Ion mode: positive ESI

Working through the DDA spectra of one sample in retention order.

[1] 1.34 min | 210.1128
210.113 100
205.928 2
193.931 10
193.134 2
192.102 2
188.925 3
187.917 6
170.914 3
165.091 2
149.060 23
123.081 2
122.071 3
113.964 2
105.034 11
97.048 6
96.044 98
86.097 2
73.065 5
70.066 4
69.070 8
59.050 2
Composition C11H16NO3+; not identified further.
Structure candidates for C11H15NO3 [M+H]+, most likely first: N,N-bis(2-hydroxyethyl)benzamide, O=C(c1ccccc1)N(CCO)CCO: 0.22 | not listed: 0.78

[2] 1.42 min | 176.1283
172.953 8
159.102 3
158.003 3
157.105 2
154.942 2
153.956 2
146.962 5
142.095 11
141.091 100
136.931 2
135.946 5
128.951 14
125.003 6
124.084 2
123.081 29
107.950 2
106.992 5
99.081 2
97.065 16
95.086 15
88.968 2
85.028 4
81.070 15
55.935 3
Assigned ions: 141.091 C8H13O2+, 123.081 C8H11O+, 97.065 C6H9O+. Ion C8H18NO3+, likely [M+NH4]+ of C8H14O3; structure open.
Structure candidates for C8H14O3 [M+NH4]+, most likely first: 5-ethyl-5-[(1R)-1-hydroxyethyl]oxolan-2-one, CCC1(C(C)O)CCC(=O)O1: 0.05 | 4-ethyl-5-oxohexanoic acid, CCC(CCC(=O)O)C(C)=O: 0.05 | 6-(1-hydroxyethyl)-5-methyloxan-2-one, CC(O)C1OC(=O)CCC1C: 0.04 | not listed: 0.86

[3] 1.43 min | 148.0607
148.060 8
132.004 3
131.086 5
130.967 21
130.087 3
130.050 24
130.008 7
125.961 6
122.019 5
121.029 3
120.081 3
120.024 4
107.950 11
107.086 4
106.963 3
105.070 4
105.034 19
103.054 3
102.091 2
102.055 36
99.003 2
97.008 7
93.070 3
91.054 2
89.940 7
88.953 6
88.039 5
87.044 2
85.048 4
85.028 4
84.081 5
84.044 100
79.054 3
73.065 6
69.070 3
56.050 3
C5H9NO4, seen as [M+H]+; assigned to glutamic acid, NC(CCC(=O)O)C(=O)O. Class: Carboxylic acids and derivatives.
Structure candidates for C5H9NO4 [M+H]+, most likely first: glutamic acid, NC(CCC(=O)O)C(=O)O: 0.92 | not listed: 0.08

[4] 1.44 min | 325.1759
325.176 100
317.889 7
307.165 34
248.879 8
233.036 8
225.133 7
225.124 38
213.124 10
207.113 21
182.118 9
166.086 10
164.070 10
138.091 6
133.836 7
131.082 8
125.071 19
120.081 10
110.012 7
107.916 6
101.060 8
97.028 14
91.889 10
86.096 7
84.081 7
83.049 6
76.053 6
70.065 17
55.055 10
Ion C16H25N2O5+, likely [M+H]+ of C16H24N2O5; structure open.
Structure candidates for C16H24N2O5 [M+H]+, most likely first: CC=C(C)C(=O)OC1C(CCC)C(O)=NC2CCC(O)=NC21O (in silico): 0.05 | CC(C)(C)OC(=O)NC(CO)CNC(=O)OCc1ccccc1: 0.04 | Z-DAP(BOC)-OL, CC(C)(C)OC(=O)NCC(CO)NC(=O)OCc1ccccc1: 0.03 | not listed: 0.88

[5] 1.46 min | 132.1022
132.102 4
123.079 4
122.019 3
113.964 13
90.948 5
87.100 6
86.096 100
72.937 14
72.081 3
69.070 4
Ion C6H14NO2+, likely [M+H]+ of C6H13NO2; structure open. Class: Carboxylic acids and derivatives.
Structure candidates for C6H13NO2 [M+H]+, most likely first: Leucine, CC(C)CC(N)C(=O)O: 0.23 | Isoleucine, CCC(C)C(N)C(=O)O: 0.12 | Norleucine, CCCCC(N)C(=O)O: 0.05 | not listed: 0.60
